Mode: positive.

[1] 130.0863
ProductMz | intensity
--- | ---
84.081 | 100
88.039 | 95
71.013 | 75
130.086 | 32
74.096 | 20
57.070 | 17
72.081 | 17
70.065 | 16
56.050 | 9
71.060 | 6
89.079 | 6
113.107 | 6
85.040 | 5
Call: C6H12NO2+; most likely C6H11NO2 as [M+H]+. No structure assigned. Class: Carboxylic acids and derivatives. Retention 18.9 min. Collision energy 53.
Structure candidates for C6H11NO2 [M+H]+, most likely first: 0.33 Pipecolic acid, O=C(O)C1CCCCN1 | 0.04 2-iminohexanoic acid, CCCCC(=N)C(=O)O | 0.63 none of these
Fragment ions: m/z 56.050 C3H6N+ loss of C3H6O2 | m/z 57.070 C4H9+ loss of C2H3NO2 | m/z 70.065 C4H8N+ loss of C2H4O2 | m/z 71.013 C3H3O2+ loss of C3H9N | m/z 72.081 C4H10N+ loss of C2H2O2 | m/z 74.096 C4H12N+ loss of C2O2 | m/z 84.081 C5H10N+ loss of CH2O2 | m/z 88.039 C3H6NO2+ loss of C3H6 | m/z 130.086 C6H12NO2+ (precursor)

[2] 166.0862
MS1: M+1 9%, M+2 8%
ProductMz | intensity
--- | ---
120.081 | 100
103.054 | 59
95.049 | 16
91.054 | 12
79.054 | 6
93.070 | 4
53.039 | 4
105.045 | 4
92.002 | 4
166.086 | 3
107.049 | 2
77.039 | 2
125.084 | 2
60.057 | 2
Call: Putatively Phenylalanine (C9H11NO2, [M+H]+): NC(Cc1ccccc1)C(=O)O. Class: Organic acids and derivatives / Carboxylic acids and derivatives. Retention 19.1 min. Collision energy 53.
Fragment ions: m/z 53.039 C4H5+ | m/z 79.054 C6H7+ loss of C3H5NO2 | m/z 91.054 C7H7+ benzyl/tropylium | m/z 93.070 C7H9+ loss of C2H3NO2 | m/z 95.049 C6H7O+ loss of C3H5NO | m/z 103.054 C8H7+ loss of CH5NO2 | m/z 107.049 C7H7O+ loss of C2H5NO | m/z 120.081 C8H10N+ phenylalanine immonium | m/z 166.086 C9H12NO2+ (precursor)

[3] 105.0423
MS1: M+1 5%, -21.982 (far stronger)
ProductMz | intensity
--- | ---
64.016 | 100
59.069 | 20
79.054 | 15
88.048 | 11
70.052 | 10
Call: The ion is C4H6N2Na+. Another ion of the same compound would help confirm this. Retention 18.5 min. Collision energy 53.
Fragment ions: m/z 64.016 C2H3NNa+ loss of C2H3N

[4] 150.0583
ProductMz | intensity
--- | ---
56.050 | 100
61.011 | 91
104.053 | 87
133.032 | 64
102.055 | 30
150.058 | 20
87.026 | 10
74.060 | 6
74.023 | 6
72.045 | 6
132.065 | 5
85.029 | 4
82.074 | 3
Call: [M+H]+ of Methionine (C5H11NO2S); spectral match. CSCCC(N)C(=O)O. Class: Organic acids and derivatives > Carboxylic acids and derivatives. Retention 18.8 min. Collision energy 53.
Fragment ions: m/z 56.050 C3H6N+ loss of C2H6O2S | m/z 61.011 C2H5S+ loss of C3H7NO2 | m/z 74.023 C2H4NO2+ loss of C3H8S | m/z 74.060 C3H8NO+ loss of C2H4OS | m/z 85.029 C4H5O2+ loss of CH7NS | m/z 87.026 C4H7S+ loss of CH5NO2 | m/z 102.055 C4H8NO2+ loss of CH4S | m/z 104.053 C4H10NS+ loss of CH2O2 | m/z 133.032 C5H9O2S+ loss of NH3 | m/z 150.058 C5H12NO2S+ (precursor)

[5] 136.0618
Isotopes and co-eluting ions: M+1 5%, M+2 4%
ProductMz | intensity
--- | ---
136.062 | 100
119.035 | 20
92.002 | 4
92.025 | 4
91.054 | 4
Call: The ion is C5H6N5+. Retention 18.6 min. Collision energy 53.
Fragment ions: m/z 92.025 C4H2N3+ loss of CH4N2 | m/z 119.035 C5H3N4+ loss of NH3 | m/z 136.062 C5H6N5+ (precursor)

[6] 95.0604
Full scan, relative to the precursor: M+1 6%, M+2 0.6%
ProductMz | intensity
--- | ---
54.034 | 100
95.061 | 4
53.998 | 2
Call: The ion is C5H7N2+. Retention 18.5 min. Collision energy 53.
Fragment ions: m/z 54.034 C3H4N+ loss of C2H3N | m/z 95.061 C5H7N2+ (precursor)

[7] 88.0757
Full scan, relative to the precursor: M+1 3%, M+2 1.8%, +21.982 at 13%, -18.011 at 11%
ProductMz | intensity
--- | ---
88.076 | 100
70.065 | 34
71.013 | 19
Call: C4H10NO+; most likely C4H9NO as [M+H]+. No structure assigned. Retention 18.6 min. Collision energy 53.
Structure candidates for C4H9NO [M+H]+, most likely first: 0.15 2-(1-Aziridinyl)ethanol, OCCN1CC1 | 0.06 pyrrolidin-3-ol, OC1CCNC1 | 0.06 Morpholine, C1COCCN1 | 0.04 3-aminobutan-2-one, CC(=O)C(C)N | 0.69 none of these
Fragment ions: m/z 70.065 C4H8N+ loss of H2O | m/z 88.076 C4H10NO+ (precursor)

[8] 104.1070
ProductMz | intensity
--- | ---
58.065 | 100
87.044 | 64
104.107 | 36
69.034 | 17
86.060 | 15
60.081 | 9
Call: [M]+ of C5H14NO: Choline, C[N+](C)(C)CCO. Class: Organonitrogen compounds. Retention 18.8 min. Collision energy 53.
Structure candidates for C5H14NO [M]+, most likely first: 0.95 Choline, C[N+](C)(C)CCO | 0.05 none of these
Fragment ions: m/z 58.065 C3H8N+ dimethyliminium | m/z 60.081 C3H10N+ protonated trimethylamine | m/z 104.107 C5H14NO+ (precursor)

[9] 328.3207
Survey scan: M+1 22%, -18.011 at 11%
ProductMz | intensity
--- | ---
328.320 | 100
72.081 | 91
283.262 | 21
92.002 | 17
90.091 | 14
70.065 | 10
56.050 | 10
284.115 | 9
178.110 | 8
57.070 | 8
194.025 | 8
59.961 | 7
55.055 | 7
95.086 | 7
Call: C20H42NO2+; most likely C20H41NO2 as [M+H]+. No structure assigned. Class: Fatty Acyls. Retention 18.7 min. Collision energy 53.
Structure candidates for C20H41NO2 [M+H]+, most likely first: 0.16 2-(dimethylamino)ethyl hexadecanoate, CCCCCCCCCCCCCCCC(=O)OCCN(C)C | 0.09 1-(dimethylamino)ethyl hexadecanoate, CCCCCCCCCCCCCCCC(=O)OC(C)N(C)C | 0.75 none of these
Fragment ions: m/z 55.055 C4H7+ | m/z 56.050 C3H6N+ | m/z 57.070 C4H9+ | m/z 70.065 C4H8N+ | m/z 72.081 C4H10N+ | m/z 90.091 C4H12NO+ | m/z 95.086 C7H11+ | m/z 328.320 C20H42NO2+ (precursor)

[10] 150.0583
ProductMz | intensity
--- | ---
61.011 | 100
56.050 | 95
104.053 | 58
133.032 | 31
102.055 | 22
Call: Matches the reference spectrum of Methionine. Formula C5H11NO2S, ion [M+H]+, structure CSCCC(N)C(=O)O. Retention 18.4 min. Collision energy 53.
Fragment ions: m/z 56.050 C3H6N+ loss of C2H6O2S | m/z 61.011 C2H5S+ loss of C3H7NO2 | m/z 102.055 C4H8NO2+ loss of CH4S | m/z 104.053 C4H10NS+ loss of CH2O2 | m/z 133.032 C5H9O2S+ loss of NH3

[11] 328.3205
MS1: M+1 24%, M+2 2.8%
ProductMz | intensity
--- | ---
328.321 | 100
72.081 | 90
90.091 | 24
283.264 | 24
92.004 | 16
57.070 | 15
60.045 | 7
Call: C20H42NO2+; most likely C20H41NO2 as [M+H]+. No structure assigned. Class: Fatty Acyls. Retention 18.3 min. Collision energy 53.
Structure candidates for C20H41NO2 [M+H]+, most likely first: 0.16 2-(dimethylamino)ethyl hexadecanoate, CCCCCCCCCCCCCCCC(=O)OCCN(C)C | 0.09 1-(dimethylamino)ethyl hexadecanoate, CCCCCCCCCCCCCCCC(=O)OC(C)N(C)C | 0.75 none of these
Fragment ions: m/z 57.070 C4H9+ | m/z 60.045 C2H6NO+ | m/z 72.081 C4H10N+ | m/z 90.091 C4H12NO+ | m/z 328.321 C20H42NO2+ (precursor)

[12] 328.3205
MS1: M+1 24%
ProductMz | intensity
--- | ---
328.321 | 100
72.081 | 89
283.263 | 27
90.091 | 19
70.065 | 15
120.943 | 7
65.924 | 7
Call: C20H42NO2+; most likely C20H41NO2 as [M+H]+. No structure assigned. Class: Fatty Acyls. Retention 19.1 min. Collision energy 53.
Structure candidates for C20H41NO2 [M+H]+, most likely first: 0.16 2-(dimethylamino)ethyl hexadecanoate, CCCCCCCCCCCCCCCC(=O)OCCN(C)C | 0.09 1-(dimethylamino)ethyl hexadecanoate, CCCCCCCCCCCCCCCC(=O)OC(C)N(C)C | 0.75 none of these
Fragment ions: m/z 70.065 C4H8N+ | m/z 72.081 C4H10N+ | m/z 90.091 C4H12NO+ | m/z 283.263 C18H35O2+ loss of C2H7N | m/z 328.321 C20H42NO2+ (precursor)

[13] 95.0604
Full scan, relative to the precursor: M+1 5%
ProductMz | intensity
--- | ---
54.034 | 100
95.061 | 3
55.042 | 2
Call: The ion is C5H7N2+. Retention 18.9 min. Collision energy 53.
Fragment ions: m/z 54.034 C3H4N+ loss of C2H3N | m/z 95.061 C5H7N2+ (precursor)

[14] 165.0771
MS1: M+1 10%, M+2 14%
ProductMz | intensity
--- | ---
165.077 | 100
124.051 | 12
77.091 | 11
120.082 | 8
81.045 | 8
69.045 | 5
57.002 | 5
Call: The ion is C7H9N4O+. Retention 19.0 min. Collision energy 53.
Fragment ions: m/z 69.045 C3H5N2+ loss of C4H4N2O | m/z 81.045 C4H5N2+ loss of C3H4N2O | m/z 124.051 C5H6N3O+ loss of C2H3N | m/z 165.077 C7H9N4O+ (precursor)

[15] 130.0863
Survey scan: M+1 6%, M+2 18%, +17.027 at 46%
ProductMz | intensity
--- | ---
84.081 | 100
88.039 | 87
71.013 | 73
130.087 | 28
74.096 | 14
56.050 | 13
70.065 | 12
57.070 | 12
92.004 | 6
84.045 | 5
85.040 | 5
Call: The ion is C6H12NO2+. Class: Carboxylic acids and derivatives. Possibly formed in the source. Retention 18.5 min. Collision energy 53.
Fragment ions: m/z 56.050 C3H6N+ loss of C3H6O2 | m/z 57.070 C4H9+ loss of C2H3NO2 | m/z 70.065 C4H8N+ loss of C2H4O2 | m/z 71.013 C3H3O2+ loss of C3H9N | m/z 74.096 C4H12N+ loss of C2O2 | m/z 84.045 C4H6NO+ loss of C2H6O | m/z 84.081 C5H10N+ loss of CH2O2 | m/z 88.039 C3H6NO2+ loss of C3H6 | m/z 130.087 C6H12NO2+ (precursor)

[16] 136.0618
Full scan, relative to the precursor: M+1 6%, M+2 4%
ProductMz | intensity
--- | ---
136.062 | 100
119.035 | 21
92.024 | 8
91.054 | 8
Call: The ion is C5H6N5+. Retention 18.9 min. Collision energy 53.
Fragment ions: m/z 92.024 C4H2N3+ loss of CH4N2 | m/z 119.035 C5H3N4+ loss of NH3 | m/z 136.062 C5H6N5+ (precursor)

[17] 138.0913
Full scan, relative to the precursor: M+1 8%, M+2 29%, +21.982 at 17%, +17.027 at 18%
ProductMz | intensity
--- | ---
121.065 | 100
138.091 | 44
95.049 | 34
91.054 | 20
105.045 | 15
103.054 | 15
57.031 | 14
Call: The ion is C8H12NO+. Class: Benzene and substituted derivatives. Retention 18.8 min. Collision energy 53.
Fragment ions: m/z 91.054 C7H7+ loss of CH5NO | m/z 95.049 C6H7O+ loss of C2H5N | m/z 103.054 C8H7+ loss of H2O + NH3 | m/z 121.065 C8H9O+ loss of NH3 | m/z 138.091 C8H12NO+ (precursor)

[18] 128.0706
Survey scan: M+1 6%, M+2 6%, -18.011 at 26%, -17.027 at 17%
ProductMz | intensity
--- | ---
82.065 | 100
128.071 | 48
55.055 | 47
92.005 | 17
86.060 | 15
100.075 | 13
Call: The ion is C6H10NO2+. Retention 18.5 min. Collision energy 53.
Structure candidates, most likely first: 0.31 O=C(O)C1=NCCCC1 as [M+H]+ | 0.07 Isoguvacine, O=C(O)C1=CCNCC1 as [M+H]+ | 0.04 O=C(O)C1CCC(O)CN1 as [M+H-H2O]+ | 0.04 4-Methylene-proline, C=C1CNC(C(=O)O)C1 as [M+H]+ | 0.54 none of these
Fragment ions: m/z 55.055 C4H7+ loss of C2H3NO2 | m/z 82.065 C5H8N+ loss of CH2O2 | m/z 86.060 C4H8NO+ loss of C2H2O | m/z 100.075 C5H10NO+ loss of CO | m/z 128.071 C6H10NO2+ (precursor)

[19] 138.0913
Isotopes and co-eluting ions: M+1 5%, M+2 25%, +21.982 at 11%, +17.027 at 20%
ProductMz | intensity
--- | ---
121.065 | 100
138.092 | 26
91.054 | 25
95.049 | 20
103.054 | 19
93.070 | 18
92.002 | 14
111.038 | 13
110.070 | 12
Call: The ion is C8H12NO+. Class: Benzene and substituted derivatives. Retention 18.5 min. Collision energy 53.
Fragment ions: m/z 91.054 C7H7+ loss of CH5NO | m/z 93.070 C7H9+ loss of CH3NO | m/z 95.049 C6H7O+ loss of C2H5N | m/z 103.054 C8H7+ loss of H2O + NH3 | m/z 121.065 C8H9O+ loss of NH3 | m/z 138.092 C8H12NO+ (precursor)

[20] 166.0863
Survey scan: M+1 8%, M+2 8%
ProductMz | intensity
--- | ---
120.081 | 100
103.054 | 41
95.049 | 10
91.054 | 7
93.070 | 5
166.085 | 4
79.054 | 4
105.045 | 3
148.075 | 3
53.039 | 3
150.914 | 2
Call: Level 2: Phenylalanine | C9H11NO2 | [M+H]+ | NC(Cc1ccccc1)C(=O)O. Retention 18.7 min. Collision energy 53.
Fragment ions: m/z 53.039 C4H5+ | m/z 79.054 C6H7+ loss of C3H5NO2 | m/z 91.054 C7H7+ benzyl/tropylium | m/z 93.070 C7H9+ loss of C2H3NO2 | m/z 95.049 C6H7O+ loss of C3H5NO | m/z 103.054 C8H7+ loss of CH5NO2 | m/z 120.081 C8H10N+ phenylalanine immonium | m/z 166.085 C9H12NO2+ (precursor)

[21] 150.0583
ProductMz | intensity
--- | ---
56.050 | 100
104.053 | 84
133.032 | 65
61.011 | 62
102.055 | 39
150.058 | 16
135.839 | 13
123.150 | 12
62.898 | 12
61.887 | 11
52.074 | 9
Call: Putatively Methionine (C5H11NO2S, [M+H]+): OC(=O)C(N)CCSC. Retention 19.1 min. Collision energy 53.
Fragment ions: m/z 56.050 C3H6N+ loss of C2H6O2S | m/z 61.011 C2H5S+ loss of C3H7NO2 | m/z 102.055 C4H8NO2+ loss of CH4S | m/z 104.053 C4H10NS+ loss of CH2O2 | m/z 133.032 C5H9O2S+ loss of NH3 | m/z 150.058 C5H12NO2S+ (precursor)

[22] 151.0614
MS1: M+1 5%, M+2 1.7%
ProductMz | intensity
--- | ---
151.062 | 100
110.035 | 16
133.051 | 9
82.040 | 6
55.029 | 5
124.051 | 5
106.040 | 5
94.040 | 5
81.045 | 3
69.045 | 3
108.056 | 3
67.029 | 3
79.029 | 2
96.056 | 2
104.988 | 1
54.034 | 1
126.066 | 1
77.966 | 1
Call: Level 3: related to the [M+H]+ ion of Hypoxanthine, O=c1[nH]cnc2[nH]cnc12, with +CH2 (+14.0157 Da). So [M+H]+ of C6H6N4O. The scaffold is a hypothesis. Retention 18.5 min. Collision energy 53.
Fragment ions: m/z 54.034 C3H4N+ loss of C3H3N3O | m/z 55.029 C2H3N2+ loss of C4H4N2O | m/z 67.029 C3H3N2+ loss of C3H4N2O | m/z 69.045 C3H5N2+ loss of C3H2N2O | m/z 79.029 C4H3N2+ loss of C2H4N2O | m/z 81.045 C4H5N2+ loss of C2H2N2O | m/z 82.040 C3H4N3+ loss of C3H3NO | m/z 94.040 C4H4N3+ loss of C2H3NO | m/z 96.056 C4H6N3+ loss of C2HNO | m/z 106.040 C5H4N3+ loss of CH3NO | m/z 108.056 C5H6N3+ loss of HNCO | m/z 110.035 C4H4N3O+ loss of C2H3N | m/z 124.051 C5H6N3O+ loss of HCN | m/z 133.051 C6H5N4+ loss of H2O | m/z 151.062 C6H7N4O+ (precursor)

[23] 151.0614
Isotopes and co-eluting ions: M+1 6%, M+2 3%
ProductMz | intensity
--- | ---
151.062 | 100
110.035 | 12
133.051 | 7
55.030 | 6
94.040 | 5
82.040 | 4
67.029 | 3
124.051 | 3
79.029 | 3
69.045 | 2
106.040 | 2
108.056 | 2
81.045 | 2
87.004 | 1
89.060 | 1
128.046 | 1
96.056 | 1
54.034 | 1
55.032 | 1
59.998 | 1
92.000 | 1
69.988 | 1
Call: The ion is C6H7N4O+. Class: Imidazopyrimidines. Retention 18.9 min. Collision energy 53.
Fragment ions: m/z 54.034 C3H4N+ loss of C3H3N3O | m/z 55.030 C2H3N2+ loss of C4H4N2O | m/z 67.029 C3H3N2+ loss of C3H4N2O | m/z 69.045 C3H5N2+ loss of C3H2N2O | m/z 79.029 C4H3N2+ loss of C2H4N2O | m/z 81.045 C4H5N2+ loss of C2H2N2O | m/z 82.040 C3H4N3+ loss of C3H3NO | m/z 94.040 C4H4N3+ loss of C2H3NO | m/z 96.056 C4H6N3+ loss of C2HNO | m/z 106.040 C5H4N3+ loss of CH3NO | m/z 108.056 C5H6N3+ loss of HNCO | m/z 110.035 C4H4N3O+ loss of C2H3N | m/z 124.051 C5H6N3O+ loss of HCN | m/z 133.051 C6H5N4+ loss of H2O | m/z 151.062 C6H7N4O+ (precursor)

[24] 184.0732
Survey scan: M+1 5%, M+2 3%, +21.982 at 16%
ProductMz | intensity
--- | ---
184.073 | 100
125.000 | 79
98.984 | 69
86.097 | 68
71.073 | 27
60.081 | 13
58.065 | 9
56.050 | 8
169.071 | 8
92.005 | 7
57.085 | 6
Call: The ion is C5H15NO4P+. Retention 18.6 min. Collision energy 53.
Fragment ions: m/z 56.050 C3H6N+ | m/z 58.065 C3H8N+ | m/z 60.081 C3H10N+ | m/z 86.097 C5H12N+ loss of H3PO4 | m/z 98.984 H4O4P+ loss of C5H11N | m/z 125.000 C2H6O4P+ loss of C3H9N | m/z 184.073 C5H15NO4P+ (precursor)

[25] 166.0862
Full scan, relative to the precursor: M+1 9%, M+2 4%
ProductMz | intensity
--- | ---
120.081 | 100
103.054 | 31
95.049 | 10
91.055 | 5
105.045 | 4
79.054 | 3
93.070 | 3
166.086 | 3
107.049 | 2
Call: Putatively Phenylalanine (C9H11NO2, [M+H]+): C(=O)(O)C(N)Cc1ccccc1. (Organic acids and derivatives / Carboxylic acids and derivatives). Retention 18.3 min. Collision energy 53.
Fragment ions: m/z 79.054 C6H7+ loss of C3H5NO2 | m/z 91.055 C7H7+ benzyl/tropylium | m/z 93.070 C7H9+ loss of C2H3NO2 | m/z 95.049 C6H7O+ loss of C3H5NO | m/z 103.054 C8H7+ loss of CH5NO2 | m/z 107.049 C7H7O+ loss of C2H5NO | m/z 120.081 C8H10N+ phenylalanine immonium | m/z 166.086 C9H12NO2+ (precursor)

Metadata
MS platform: Thermo Q Exactive Orbitrap
This injection: run type: pooled QC; material: Duodenum; chromatography: HILIC; Merck SeQuant ZIC-HILIC (150 x 2.1 mm, 5 µm)
Title: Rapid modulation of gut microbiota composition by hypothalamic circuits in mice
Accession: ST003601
